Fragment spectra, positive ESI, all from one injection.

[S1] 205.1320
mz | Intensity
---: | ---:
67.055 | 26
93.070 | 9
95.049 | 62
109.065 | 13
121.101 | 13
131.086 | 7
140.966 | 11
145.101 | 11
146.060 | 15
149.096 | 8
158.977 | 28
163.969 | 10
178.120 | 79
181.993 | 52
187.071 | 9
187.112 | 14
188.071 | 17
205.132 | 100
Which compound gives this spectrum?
The ion is C10H18N2NaO+. Another ion of the same compound would help confirm this. (p = 0.92). Retention time: 7.4 min.
Annotated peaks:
67.055: C5H7+
93.070: C7H9+
95.049: C6H7O+
109.065: C7H9O+
121.101: C9H13+
131.086: C10H11+
149.096: C10H13O+
178.120: C9H17NNaO+
205.132: C10H18N2NaO+ precursor

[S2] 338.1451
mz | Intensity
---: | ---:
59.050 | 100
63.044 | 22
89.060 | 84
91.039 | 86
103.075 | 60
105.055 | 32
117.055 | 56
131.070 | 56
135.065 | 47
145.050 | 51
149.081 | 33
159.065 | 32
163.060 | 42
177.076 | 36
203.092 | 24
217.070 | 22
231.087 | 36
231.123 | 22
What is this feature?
The ion is C13H24NO9+. Likely class: Carboxylic acids and derivatives. (p = 0.98). Retention time: 7.6 min.
Annotated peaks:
59.050: C3H7O+
63.044: C2H7O2+
89.060: C4H9O2+
91.039: C3H7O3+
103.075: C5H11O2+
105.055: C4H9O3+
117.055: C5H9O3+
131.070: C6H11O3+
135.065: C5H11O4+
145.050: C6H9O4+
149.081: C6H13O4+
159.065: C7H11O4+
163.060: C6H11O5+
177.076: C7H13O5+
203.092: C9H15O5+
217.070: C9H13O6+
231.087: C10H15O6+
231.123: C11H19O5+

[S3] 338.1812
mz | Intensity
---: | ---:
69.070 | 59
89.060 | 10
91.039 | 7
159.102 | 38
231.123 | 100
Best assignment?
Likely formula C14H24O8 ([M+NH4]+, ion C14H28NO8+). Likely class: Peptidomimetics. (p = 0.99). Retention time: 7.7 min.
Annotated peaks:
69.070: C5H9+
89.060: C4H9O2+
91.039: C3H7O3+
159.102: C8H15O3+
231.123: C11H19O5+

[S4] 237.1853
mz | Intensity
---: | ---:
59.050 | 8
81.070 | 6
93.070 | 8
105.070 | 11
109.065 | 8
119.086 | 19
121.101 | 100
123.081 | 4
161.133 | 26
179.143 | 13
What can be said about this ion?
The ion is C15H25O2+. (p = 1.00). Retention time: 8.3 min.
Annotated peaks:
59.050: C3H7O+
81.070: C6H9+
93.070: C7H9+
105.070: C8H9+
109.065: C7H9O+
119.086: C9H11+
121.101: C9H13+
123.081: C8H11O+
161.133: C12H17+
179.143: C12H19O+

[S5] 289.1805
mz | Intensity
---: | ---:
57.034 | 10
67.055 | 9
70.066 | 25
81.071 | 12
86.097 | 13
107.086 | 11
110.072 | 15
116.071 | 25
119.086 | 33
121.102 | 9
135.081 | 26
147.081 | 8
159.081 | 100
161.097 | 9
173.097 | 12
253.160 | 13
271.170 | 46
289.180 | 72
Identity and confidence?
The ion is best explained as C18H25O3+. Retention time: 8.3 min.
Annotated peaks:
57.034: C3H5O+
67.055: C5H7+
81.071: C6H9+
107.086: C8H11+
119.086: C9H11+
121.102: C9H13+
135.081: C9H11O+
147.081: C10H11O+
159.081: C11H11O+
161.097: C11H13O+
173.097: C12H13O+
271.170: C18H23O2+
289.180: C18H25O3+ precursor

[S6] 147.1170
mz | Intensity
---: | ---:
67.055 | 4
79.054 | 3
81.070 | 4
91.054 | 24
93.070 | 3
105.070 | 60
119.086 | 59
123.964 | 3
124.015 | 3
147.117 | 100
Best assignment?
The ion is C11H15+. (p = 1.00). Retention time: 8.4 min.
Annotated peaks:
67.055: C5H7+
79.054: C6H7+
81.070: C6H9+
91.054: C7H7+
93.070: C7H9+
105.070: C8H9+
119.086: C9H11+
147.117: C11H15+ precursor

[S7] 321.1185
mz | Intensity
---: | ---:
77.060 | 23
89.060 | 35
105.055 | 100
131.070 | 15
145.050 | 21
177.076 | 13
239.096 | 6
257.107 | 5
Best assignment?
Best ion formula, uncertain: C13H21O9+. (p = 0.57). Retention time: 8.4 min.
Annotated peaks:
77.060: C3H9O2+
89.060: C4H9O2+
105.055: C4H9O3+
131.070: C6H11O3+
145.050: C6H9O4+
177.076: C7H13O5+

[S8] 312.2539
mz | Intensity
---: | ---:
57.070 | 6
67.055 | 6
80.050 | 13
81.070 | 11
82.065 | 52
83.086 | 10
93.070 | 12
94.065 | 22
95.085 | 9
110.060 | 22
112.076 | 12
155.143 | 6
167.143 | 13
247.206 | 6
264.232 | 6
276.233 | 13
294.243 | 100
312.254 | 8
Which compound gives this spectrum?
The ion is C18H34NO3+. (p = 0.99). Retention time: 8.6 min.
Annotated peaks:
57.070: C4H9+
67.055: C5H7+
80.050: C5H6N+
81.070: C6H9+
82.065: C5H8N+
83.086: C6H11+
93.070: C7H9+
94.065: C6H8N+
95.085: C7H11+
110.060: C6H8NO+
112.076: C6H10NO+
155.143: C10H19O+
167.143: C11H19O+
247.206: C17H27O+
264.232: C17H30NO+
276.233: C18H30NO+
294.243: C18H32NO2+
312.254: C18H34NO3+ precursor

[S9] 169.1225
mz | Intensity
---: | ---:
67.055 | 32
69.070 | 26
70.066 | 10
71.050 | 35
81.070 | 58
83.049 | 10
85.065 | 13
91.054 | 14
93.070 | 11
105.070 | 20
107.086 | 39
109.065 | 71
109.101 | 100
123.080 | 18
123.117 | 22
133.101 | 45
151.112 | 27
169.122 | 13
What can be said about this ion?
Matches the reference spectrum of 3-hydroxy-4-decenoic acid. Formula C10H18O3, ion [M+H-H2O]+, structure CCCCCC=CC(O)CC(=O)O. Retention time: 8.6 min.
Annotated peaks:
67.055: C5H7+
69.070: C5H9+
71.050: C4H7O+
81.070: C6H9+
83.049: C5H7O+
85.065: C5H9O+
91.054: C7H7+
93.070: C7H9+
105.070: C8H9+
107.086: C8H11+
109.065: C7H9O+
109.101: C8H13+
123.080: C8H11O+
123.117: C9H15+
133.101: C10H13+
151.112: C10H15O+
169.122: C10H17O2+ precursor

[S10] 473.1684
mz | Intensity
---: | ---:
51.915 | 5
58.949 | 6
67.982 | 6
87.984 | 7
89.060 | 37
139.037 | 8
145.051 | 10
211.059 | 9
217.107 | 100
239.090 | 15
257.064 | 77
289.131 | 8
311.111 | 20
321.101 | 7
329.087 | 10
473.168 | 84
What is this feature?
Unknown. Retention time: 9.0 min.

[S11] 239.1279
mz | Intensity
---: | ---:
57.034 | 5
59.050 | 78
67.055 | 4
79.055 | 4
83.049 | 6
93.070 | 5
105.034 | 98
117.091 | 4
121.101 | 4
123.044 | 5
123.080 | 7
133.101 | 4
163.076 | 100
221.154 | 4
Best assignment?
The ion is C13H19O4+. Likely class: Benzene and substituted derivatives. (p = 1.00). Retention time: 9.3 min.
Annotated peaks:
57.034: C3H5O+
59.050: C3H7O+
67.055: C5H7+
79.055: C6H7+
83.049: C5H7O+
93.070: C7H9+
105.034: C7H5O+
117.091: C6H13O2+
121.101: C9H13+
123.044: C7H7O2+
123.080: C8H11O+
133.101: C10H13+
163.076: C10H11O2+

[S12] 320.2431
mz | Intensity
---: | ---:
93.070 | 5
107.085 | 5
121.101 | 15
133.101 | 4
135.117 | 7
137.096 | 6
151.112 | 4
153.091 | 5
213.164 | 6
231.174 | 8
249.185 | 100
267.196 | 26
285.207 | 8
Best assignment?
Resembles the [M+NH4]+ spectrum of FA 13:1;O3 (m/z 278.1962); the precursor differs by +C3H6. Formula C16H30O5, [M+NH4]+. The link is tentative. Retention time: 9.3 min.
Annotated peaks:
93.070: C7H9+
107.085: C8H11+
121.101: C9H13+
133.101: C10H13+
135.117: C10H15+
137.096: C9H13O+
153.091: C9H13O2+
231.174: C16H23O+
249.185: C16H25O2+
267.196: C16H27O3+
285.207: C16H29O4+

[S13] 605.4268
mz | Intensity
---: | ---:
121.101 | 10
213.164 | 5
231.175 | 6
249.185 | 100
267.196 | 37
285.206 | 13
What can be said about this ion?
The ion is C32H61O10+. (p = 0.99). Retention time: 9.4 min.
Annotated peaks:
121.101: C9H13+
213.164: C16H21+
231.175: C16H23O+
249.185: C16H25O2+
267.196: C16H27O3+
285.206: C16H29O4+

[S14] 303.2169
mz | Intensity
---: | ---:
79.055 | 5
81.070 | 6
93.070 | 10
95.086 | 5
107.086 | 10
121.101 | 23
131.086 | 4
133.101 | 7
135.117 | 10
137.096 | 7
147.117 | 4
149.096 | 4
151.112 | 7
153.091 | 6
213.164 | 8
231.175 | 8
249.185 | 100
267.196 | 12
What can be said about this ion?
Likely formula C16H30O5 ([M+H]+, ion C16H31O5+). Likely class: Fatty Acyls. (p = 0.99). Retention time: 9.4 min.
Annotated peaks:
79.055: C6H7+
81.070: C6H9+
93.070: C7H9+
95.086: C7H11+
107.086: C8H11+
121.101: C9H13+
131.086: C10H11+
133.101: C10H13+
135.117: C10H15+
137.096: C9H13O+
147.117: C11H15+
149.096: C10H13O+
151.112: C10H15O+
153.091: C9H13O2+
213.164: C16H21+
231.175: C16H23O+
249.185: C16H25O2+
267.196: C16H27O3+

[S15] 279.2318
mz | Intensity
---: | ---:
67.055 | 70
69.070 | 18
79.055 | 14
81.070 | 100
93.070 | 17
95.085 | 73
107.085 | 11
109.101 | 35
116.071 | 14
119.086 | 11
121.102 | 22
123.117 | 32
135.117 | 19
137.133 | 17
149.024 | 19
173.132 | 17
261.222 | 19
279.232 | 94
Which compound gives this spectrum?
Lipid FA 18:3 (C18H30O2, [M+H]+), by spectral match. (fatty acid). Retention time: 9.5 min.
Annotated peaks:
67.055: C5H7+
69.070: C5H9+
79.055: C6H7+
81.070: C6H9+
93.070: C7H9+
95.085: C7H11+
107.085: C8H11+
109.101: C8H13+
119.086: C9H11+
121.102: C9H13+
123.117: C9H15+
135.117: C10H15+
137.133: C10H17+
261.222: C18H29O+
279.232: C18H31O2+ precursor

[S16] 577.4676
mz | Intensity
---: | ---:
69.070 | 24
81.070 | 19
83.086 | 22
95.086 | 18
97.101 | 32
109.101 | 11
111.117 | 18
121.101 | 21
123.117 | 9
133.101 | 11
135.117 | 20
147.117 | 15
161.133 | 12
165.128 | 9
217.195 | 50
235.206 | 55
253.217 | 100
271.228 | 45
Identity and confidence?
The ion is C32H65O8+. (p = 1.00). Retention time: 9.6 min.
Annotated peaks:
69.070: C5H9+
81.070: C6H9+
83.086: C6H11+
95.086: C7H11+
97.101: C7H13+
109.101: C8H13+
111.117: C8H15+
121.101: C9H13+
123.117: C9H15+
133.101: C10H13+
135.117: C10H15+
147.117: C11H15+
161.133: C12H17+
165.128: C11H17O+
217.195: C16H25+
235.206: C16H27O+
253.217: C16H29O2+

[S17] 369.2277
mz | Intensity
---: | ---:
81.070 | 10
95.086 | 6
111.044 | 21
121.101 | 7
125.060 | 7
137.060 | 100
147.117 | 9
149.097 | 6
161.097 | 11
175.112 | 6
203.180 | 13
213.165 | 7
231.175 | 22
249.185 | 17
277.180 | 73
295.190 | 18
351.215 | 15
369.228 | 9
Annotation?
The ion is C20H33O6+. (p = 0.92). Retention time: 9.7 min.
Annotated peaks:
81.070: C6H9+
95.086: C7H11+
111.044: C6H7O2+
121.101: C9H13+
125.060: C7H9O2+
137.060: C8H9O2+
147.117: C11H15+
149.097: C10H13O+
161.097: C11H13O+
175.112: C12H15O+
203.180: C15H23+
231.175: C16H23O+
249.185: C16H25O2+
277.180: C17H25O3+
295.190: C17H27O4+
369.228: C20H33O6+ precursor

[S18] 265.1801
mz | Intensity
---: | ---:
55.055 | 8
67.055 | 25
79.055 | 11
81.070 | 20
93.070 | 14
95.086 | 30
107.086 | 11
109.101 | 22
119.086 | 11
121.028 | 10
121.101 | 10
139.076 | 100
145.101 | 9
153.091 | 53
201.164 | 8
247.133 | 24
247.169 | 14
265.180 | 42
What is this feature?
The ion is C16H25O3+. Possibly formed in the source. (p = 1.00). Retention time: 9.7 min.
Annotated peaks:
55.055: C4H7+
67.055: C5H7+
79.055: C6H7+
81.070: C6H9+
93.070: C7H9+
95.086: C7H11+
107.086: C8H11+
109.101: C8H13+
119.086: C9H11+
121.028: C7H5O2+
121.101: C9H13+
139.076: C8H11O2+
145.101: C11H13+
153.091: C9H13O2+
201.164: C15H21+
247.169: C16H23O2+
265.180: C16H25O3+ precursor

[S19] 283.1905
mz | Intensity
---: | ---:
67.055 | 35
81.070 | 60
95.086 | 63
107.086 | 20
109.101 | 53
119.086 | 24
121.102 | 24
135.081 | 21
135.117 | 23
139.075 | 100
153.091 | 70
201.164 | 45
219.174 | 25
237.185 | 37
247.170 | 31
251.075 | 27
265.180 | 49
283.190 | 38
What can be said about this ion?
The ion is C16H27O4+. (p = 0.99). Retention time: 9.7 min.
Annotated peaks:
67.055: C5H7+
81.070: C6H9+
95.086: C7H11+
107.086: C8H11+
109.101: C8H13+
119.086: C9H11+
121.102: C9H13+
135.081: C9H11O+
135.117: C10H15+
139.075: C8H11O2+
153.091: C9H13O2+
201.164: C15H21+
219.174: C15H23O+
237.185: C15H25O2+
247.170: C16H23O2+
265.180: C16H25O3+
283.190: C16H27O4+ precursor

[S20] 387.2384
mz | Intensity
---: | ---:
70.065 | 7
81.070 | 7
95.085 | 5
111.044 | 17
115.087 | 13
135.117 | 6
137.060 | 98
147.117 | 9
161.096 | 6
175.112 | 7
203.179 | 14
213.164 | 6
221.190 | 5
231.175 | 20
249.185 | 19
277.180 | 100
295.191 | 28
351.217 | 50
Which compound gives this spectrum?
Likely formula C20H34O7 ([M+H]+, ion C20H35O7+). (p = 0.74). Retention time: 9.8 min.
Annotated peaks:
81.070: C6H9+
95.085: C7H11+
111.044: C6H7O2+
135.117: C10H15+
137.060: C8H9O2+
147.117: C11H15+
161.096: C11H13O+
175.112: C12H15O+
203.179: C15H23+
221.190: C15H25O+
249.185: C16H25O2+
277.180: C17H25O3+
295.191: C17H27O4+
351.217: C20H31O5+
Chance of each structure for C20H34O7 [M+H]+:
CC1=C(C)C(O)(CCCCCCCCCCC(=O)OCC(O)CO)OC1=O (in silico): 15%
none of these: 85%

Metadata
Source given for the study: 818|Bacteroides thetaiotaomicron
Mass spectrometer: Q Exactive
This injection: method: C18 reverse phase, positive mode, Q Exactive; medium: PSB; treatment: Pickles extract; extract: C18 SPE, methanol-water (1:1); time: 0 h
Data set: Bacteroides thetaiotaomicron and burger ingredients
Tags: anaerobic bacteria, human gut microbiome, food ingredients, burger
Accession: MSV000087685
